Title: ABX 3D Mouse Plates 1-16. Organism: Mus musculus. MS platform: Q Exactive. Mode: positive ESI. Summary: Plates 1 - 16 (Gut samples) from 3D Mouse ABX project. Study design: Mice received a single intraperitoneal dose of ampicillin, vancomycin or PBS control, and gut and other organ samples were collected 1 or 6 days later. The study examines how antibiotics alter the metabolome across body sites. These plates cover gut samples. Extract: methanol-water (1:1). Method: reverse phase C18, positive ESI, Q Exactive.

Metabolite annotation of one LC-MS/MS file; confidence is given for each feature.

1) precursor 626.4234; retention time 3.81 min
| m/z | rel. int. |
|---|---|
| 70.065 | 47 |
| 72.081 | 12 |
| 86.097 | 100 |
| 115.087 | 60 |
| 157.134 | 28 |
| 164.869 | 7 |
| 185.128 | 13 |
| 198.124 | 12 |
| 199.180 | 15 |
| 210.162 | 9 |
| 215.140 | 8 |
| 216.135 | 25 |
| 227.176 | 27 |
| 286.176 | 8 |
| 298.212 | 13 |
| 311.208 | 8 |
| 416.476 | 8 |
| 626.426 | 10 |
Assigned ions: 115.087 C5H11N2O+, 86.097 C5H12N+, 70.065 C4H8N+. Ion C30H56N7O7+, likely [M+H]+ of C30H55N7O7; structure open. Class: Carboxylic acids and derivatives.

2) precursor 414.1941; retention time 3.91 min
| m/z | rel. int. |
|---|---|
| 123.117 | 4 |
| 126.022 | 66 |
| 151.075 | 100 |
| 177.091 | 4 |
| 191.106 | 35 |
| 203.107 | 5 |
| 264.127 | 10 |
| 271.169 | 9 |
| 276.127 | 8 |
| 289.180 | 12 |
Ion C20H32NO6S+, likely [M+H]+ of C20H31NO6S; structure open.
Chance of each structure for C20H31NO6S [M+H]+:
Cc1c(O)cc2c(c1C)OC(C)(CCCC(C)C(=O)NCCS(=O)(=O)O)CC2 (in silico) 0.21
other 0.79

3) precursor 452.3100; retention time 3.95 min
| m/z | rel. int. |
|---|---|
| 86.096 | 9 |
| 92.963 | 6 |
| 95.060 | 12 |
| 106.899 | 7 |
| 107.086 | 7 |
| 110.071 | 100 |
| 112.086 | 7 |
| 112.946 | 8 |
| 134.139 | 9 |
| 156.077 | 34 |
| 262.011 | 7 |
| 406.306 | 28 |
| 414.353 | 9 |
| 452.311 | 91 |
Ion C24H42N3O5+, likely [M+H]+ of C24H41N3O5; structure open.
Chance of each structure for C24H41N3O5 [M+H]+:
O=C(O)CCCCCCCCCCCCCCCCC(=O)NC(Cc1cnc[nH]1)C(=O)O (in silico) 0.12
O=C(CCCCCCCC1OC1CCCCCCCCO)NC(Cc1cnc[nH]1)C(=O)O (in silico) 0.04
other 0.84

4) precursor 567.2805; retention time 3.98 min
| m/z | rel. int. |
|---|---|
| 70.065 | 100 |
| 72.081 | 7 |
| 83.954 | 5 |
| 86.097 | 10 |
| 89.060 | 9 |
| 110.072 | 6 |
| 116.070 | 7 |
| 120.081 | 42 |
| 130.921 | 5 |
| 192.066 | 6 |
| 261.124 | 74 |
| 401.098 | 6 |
Ion C30H39N4O7+, likely [M+H]+ of C30H38N4O7; structure open. Class: Carboxylic acids and derivatives.

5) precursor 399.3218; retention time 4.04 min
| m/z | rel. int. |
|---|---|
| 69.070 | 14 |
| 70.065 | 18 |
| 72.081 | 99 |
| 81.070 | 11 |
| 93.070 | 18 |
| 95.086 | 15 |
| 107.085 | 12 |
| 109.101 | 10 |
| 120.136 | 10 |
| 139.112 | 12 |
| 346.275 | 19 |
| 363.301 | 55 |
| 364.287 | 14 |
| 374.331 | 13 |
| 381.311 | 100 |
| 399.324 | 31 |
Ion C22H43N2O4+, likely [M+H]+ of C22H42N2O4; structure open.

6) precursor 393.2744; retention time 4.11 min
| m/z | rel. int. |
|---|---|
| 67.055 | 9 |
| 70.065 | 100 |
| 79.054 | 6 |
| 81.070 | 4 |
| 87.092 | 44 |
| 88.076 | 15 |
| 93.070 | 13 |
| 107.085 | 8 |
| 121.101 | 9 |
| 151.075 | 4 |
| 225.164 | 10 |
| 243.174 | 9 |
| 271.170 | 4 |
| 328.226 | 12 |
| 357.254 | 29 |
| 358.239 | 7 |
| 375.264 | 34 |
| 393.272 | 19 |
Fragments: 375.264 C22H35N2O3+, 357.254 C22H33N2O2+, 93.070 C7H9+, 88.076 C4H10NO+, 87.092 C4H11N2+, 70.065 C4H8N+. Ion C22H37N2O4+, likely [M+H]+ of C22H36N2O4; structure open.

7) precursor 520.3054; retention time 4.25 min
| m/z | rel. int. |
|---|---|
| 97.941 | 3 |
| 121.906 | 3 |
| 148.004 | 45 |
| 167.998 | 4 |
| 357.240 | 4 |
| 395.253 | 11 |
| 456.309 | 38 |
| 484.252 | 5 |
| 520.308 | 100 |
Ion C27H47NNaO5S+, likely [M+Na]+ of C27H47NO5S; structure open.
Chance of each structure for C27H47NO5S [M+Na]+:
CC(CCC(=O)NCCS(=O)(=O)O)C1CCC2C1(C)CCC1C3(C)CCCCC3CC(O)C12C 0.10
COC1CCC2(C)C(CCC3C2CCC2(C)C(C(C)CCC(=O)NCCS(=O)(=O)O)CCC32)C1 (in silico) 0.07
CC1CCC2(C)C(C1)CC(O)C1C2CCC2(C)C(C(C)CCC(=O)NCCS(=O)(=O)O)CCC12 0.05
CC(CCCC(=O)NCCS(=O)(=O)O)C1CCC2C3CCC4CC(O)CCC4(C)C3CCC12C (in silico) 0.04
CC(CCC(=O)NCCS(=O)(=O)O)C1CCC2C3CC(C)C4CC(O)CCC4(C)C3CCC12C 0.04
other 0.70

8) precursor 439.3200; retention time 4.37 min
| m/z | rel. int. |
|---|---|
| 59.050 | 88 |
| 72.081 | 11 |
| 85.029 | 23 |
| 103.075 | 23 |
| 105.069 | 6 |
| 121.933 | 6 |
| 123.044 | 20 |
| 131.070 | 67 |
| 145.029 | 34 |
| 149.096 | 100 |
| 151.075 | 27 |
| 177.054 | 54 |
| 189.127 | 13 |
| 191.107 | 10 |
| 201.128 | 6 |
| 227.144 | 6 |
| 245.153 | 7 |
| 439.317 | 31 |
Precursor ion composition C29H43O3+; no structure assigned.

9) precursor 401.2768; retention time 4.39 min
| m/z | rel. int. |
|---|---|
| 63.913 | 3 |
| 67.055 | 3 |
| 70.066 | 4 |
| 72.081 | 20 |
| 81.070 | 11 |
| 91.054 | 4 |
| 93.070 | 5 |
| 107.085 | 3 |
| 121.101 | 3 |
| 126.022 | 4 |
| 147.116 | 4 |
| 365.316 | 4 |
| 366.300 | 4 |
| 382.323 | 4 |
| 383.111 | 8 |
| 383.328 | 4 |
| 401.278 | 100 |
Composition C22H38N2NaO3+; not identified further. This ion alone may not settle the call.

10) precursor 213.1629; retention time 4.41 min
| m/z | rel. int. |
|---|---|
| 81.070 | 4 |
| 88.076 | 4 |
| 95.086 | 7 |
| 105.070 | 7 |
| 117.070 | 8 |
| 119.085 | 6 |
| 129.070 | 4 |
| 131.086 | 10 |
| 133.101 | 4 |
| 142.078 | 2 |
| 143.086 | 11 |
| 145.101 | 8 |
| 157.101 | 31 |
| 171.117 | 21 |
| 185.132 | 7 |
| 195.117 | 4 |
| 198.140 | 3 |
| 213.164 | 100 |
Composition C16H21+; not identified further. May be an in-source fragment.

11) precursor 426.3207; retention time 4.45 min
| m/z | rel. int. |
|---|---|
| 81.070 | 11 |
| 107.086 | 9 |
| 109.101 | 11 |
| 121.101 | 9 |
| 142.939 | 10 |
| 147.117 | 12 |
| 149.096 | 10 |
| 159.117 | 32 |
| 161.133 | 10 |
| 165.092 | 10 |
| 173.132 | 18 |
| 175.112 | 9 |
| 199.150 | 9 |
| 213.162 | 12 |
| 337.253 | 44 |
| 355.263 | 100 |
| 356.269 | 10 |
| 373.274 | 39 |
Composition C24H44NO5+; not identified further. Class: Steroids and steroid derivatives.

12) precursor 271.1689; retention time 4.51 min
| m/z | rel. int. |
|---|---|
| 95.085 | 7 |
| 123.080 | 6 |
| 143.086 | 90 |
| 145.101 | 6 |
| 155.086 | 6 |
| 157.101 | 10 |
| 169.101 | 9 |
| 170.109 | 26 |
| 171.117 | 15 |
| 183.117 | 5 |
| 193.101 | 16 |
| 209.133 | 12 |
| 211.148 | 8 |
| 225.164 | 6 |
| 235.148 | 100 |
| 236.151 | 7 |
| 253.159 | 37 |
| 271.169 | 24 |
Composition C18H23O2+; not identified further.

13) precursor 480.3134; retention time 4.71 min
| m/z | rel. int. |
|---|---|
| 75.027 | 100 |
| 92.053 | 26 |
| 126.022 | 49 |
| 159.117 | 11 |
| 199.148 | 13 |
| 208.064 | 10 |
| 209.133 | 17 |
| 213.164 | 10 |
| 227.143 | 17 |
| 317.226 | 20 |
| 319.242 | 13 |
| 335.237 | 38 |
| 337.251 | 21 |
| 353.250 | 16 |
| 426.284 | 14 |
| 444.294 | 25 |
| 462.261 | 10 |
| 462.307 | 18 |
Ion C27H46NO4S+, likely [M+H]+ of C27H45NO4S; structure open.
Chance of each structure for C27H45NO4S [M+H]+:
CSCCNC(=O)CCC(C)C1CCC2C3C(O)CC4CC(O)CCC4(C)C3CC(=O)C12C (in silico) 0.14
other 0.86

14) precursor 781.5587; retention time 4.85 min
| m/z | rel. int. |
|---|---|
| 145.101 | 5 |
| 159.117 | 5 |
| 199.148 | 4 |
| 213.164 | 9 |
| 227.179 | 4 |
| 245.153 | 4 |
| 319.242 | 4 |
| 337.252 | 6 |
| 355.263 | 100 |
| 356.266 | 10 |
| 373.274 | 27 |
Fragment formulas: 373.274 C24H37O3+, 355.263 C24H35O2+, 213.164 C16H21+. Composition C48H77O8+; not identified further.
Chance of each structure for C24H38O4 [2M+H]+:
Apocholic acid, CC(CCC(=O)O)C1CCC2=C3CCC4CC(O)CCC4(C)C3CC(O)C21C 0.30
7alpha,12alpha-Dihydroxy-5beta-chol-3-en-24-oic Acid, CC(CCC(=O)O)C1CCC2C3C(O)CC4C=CCCC4(C)C3CC(O)C12C 0.04
other 0.66

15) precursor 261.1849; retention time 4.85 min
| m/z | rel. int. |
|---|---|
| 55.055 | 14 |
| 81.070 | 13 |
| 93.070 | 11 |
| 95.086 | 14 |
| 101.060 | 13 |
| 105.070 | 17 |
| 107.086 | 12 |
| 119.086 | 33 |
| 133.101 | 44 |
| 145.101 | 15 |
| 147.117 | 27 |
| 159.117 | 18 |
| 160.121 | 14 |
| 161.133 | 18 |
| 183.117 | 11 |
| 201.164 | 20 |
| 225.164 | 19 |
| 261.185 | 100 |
Main product ions: 225.164 C17H21+, 201.164 C15H21+, 161.133 C12H17+, 147.117 C11H15+, 133.101 C10H13+, 119.086 C9H11+. Composition C17H25O2+; not identified further.

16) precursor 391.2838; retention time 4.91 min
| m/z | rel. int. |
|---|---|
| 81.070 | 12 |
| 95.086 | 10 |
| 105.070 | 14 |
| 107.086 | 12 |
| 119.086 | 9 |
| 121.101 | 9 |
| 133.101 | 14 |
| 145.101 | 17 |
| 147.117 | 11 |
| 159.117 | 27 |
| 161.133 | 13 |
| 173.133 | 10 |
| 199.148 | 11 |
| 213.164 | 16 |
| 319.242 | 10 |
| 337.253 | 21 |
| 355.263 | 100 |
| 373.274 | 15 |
Neutral formula C24H40O5 ([M+H-H2O]+); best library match cholic acid, SMILES CC(CCC(=O)O)C1CCC2C3C(O)CC4CC(O)CCC4(C)C3CC(O)C12C. The isomer Muricholic acid (CC(CCC(=O)O)C1CCC2C3C(O)C(O)C4CC(O)CCC4(C)C3CCC12C) fits about as well.

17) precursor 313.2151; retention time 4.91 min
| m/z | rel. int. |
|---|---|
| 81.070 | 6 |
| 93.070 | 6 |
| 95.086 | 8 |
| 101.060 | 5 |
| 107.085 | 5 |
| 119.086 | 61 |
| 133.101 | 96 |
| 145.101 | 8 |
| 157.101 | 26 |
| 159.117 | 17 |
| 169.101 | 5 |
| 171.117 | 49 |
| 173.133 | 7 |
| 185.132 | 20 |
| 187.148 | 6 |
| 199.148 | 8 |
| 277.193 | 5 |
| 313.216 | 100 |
Composition C21H29O2+; not identified further.

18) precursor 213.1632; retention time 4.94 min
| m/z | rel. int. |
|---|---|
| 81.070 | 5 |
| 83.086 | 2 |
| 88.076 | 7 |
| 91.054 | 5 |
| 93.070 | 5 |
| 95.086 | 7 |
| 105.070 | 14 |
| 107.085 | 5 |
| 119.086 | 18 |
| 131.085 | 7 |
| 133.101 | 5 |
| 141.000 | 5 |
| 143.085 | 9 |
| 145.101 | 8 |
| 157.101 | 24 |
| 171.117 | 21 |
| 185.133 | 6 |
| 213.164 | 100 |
Composition C16H21+; not identified further.

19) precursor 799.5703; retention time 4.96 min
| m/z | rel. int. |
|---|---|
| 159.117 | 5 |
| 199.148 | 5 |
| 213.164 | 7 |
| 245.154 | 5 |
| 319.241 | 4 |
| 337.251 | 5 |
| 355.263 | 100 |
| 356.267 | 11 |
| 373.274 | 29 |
Composition C48H79O9+; not identified further. This ion alone may not settle the call.

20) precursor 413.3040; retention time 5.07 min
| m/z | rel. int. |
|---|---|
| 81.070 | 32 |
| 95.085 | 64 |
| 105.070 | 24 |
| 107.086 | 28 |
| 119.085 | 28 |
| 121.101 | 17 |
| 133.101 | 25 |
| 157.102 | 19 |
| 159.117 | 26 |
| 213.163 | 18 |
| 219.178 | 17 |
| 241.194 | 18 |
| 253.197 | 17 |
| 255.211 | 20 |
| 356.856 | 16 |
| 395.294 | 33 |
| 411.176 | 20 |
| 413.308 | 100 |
Composition C27H41O3+; not identified further. Class: Steroids and steroid derivatives.

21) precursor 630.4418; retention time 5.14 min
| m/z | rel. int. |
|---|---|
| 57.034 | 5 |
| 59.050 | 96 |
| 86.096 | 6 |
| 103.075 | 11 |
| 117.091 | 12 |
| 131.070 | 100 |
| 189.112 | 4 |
Ion C30H64NO12+, likely [M+NH4]+ of C30H60O12; structure open.
Chance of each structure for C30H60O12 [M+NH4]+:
CC(O)COC(C)COC(C)COC(C)COC(C)COC(C)COC(C)COC(C)COC(C)COC(C)C(=O)O (in silico) 0.11
CC(O)COC(C)COC(C)COC(C)COC(C)COC(C)COC(C)COC(C)COC(C)COCCC(=O)O 0.04
other 0.85

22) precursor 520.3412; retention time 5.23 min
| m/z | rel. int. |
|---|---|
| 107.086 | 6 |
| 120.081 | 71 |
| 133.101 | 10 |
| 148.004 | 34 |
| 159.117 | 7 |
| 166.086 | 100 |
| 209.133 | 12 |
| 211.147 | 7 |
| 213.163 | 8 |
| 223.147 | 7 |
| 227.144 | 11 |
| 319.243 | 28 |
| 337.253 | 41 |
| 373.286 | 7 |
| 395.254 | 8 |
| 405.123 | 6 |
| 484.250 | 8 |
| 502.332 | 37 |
Composition C33H46NO4+; not identified further.

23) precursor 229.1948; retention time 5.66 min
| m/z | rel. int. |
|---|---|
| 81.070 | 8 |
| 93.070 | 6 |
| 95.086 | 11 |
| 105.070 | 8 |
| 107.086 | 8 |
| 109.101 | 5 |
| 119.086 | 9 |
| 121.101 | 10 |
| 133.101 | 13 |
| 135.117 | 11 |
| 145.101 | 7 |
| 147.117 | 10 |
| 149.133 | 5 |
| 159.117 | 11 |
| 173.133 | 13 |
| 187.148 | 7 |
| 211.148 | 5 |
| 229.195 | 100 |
Composition C17H25+; not identified further.

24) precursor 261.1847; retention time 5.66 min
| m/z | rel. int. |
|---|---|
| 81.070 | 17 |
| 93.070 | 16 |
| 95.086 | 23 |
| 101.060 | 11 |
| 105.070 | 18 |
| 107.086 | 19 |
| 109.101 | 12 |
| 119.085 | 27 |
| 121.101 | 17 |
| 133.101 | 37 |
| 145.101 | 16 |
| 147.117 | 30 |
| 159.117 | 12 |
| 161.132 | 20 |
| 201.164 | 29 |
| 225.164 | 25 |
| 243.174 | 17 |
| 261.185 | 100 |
Main product ions: 201.164 C15H21+, 147.117 C11H15+, 133.101 C10H13+. Composition C17H25O2+; not identified further. May be an in-source fragment.

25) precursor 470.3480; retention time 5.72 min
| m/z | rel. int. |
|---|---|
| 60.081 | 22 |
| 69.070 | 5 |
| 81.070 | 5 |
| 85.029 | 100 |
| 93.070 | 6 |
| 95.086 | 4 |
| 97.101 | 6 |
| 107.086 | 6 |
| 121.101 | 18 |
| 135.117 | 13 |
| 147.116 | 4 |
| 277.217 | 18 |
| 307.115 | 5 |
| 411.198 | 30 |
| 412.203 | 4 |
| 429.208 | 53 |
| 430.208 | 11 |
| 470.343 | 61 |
Lipid: CAR 19:2;O2 (C26H47NO6, [M+H]+). Only the carbons, unsaturation and extra oxygens of the chain are known.

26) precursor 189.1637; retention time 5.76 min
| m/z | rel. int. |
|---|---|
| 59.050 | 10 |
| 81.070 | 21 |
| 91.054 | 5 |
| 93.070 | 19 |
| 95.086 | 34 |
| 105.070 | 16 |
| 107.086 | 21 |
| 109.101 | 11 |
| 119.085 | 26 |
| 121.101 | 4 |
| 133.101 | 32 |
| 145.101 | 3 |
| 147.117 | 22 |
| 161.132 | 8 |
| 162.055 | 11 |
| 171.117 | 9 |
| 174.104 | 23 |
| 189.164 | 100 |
Composition C14H21+; not identified further.

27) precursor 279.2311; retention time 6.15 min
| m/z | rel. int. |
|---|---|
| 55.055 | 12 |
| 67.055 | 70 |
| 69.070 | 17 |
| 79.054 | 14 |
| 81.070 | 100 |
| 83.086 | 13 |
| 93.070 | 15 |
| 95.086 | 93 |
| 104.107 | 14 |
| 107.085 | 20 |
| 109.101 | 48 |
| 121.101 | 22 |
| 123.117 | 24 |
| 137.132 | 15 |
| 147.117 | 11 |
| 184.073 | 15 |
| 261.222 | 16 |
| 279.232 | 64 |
Main product ions: 109.101 C8H13+, 95.086 C7H11+, 81.070 C6H9+, 67.055 C5H7+. Lipid FA 18:3 (C18H30O2, [M+H]+), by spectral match.

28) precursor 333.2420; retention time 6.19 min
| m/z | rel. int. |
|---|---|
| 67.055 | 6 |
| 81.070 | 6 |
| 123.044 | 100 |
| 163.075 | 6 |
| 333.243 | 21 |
Main product ions: 163.075 C10H11O2+, 123.044 C7H7O2+, 67.055 C5H7+. Composition C21H33O3+; not identified further.

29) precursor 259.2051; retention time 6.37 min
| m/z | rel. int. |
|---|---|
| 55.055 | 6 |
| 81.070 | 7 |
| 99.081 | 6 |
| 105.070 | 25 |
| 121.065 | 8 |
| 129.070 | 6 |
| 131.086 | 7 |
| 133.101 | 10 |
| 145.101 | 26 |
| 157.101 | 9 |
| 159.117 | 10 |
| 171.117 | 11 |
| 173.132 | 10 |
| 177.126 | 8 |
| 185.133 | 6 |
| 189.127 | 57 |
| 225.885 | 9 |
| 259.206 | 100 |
Composition C18H27O+; not identified further.
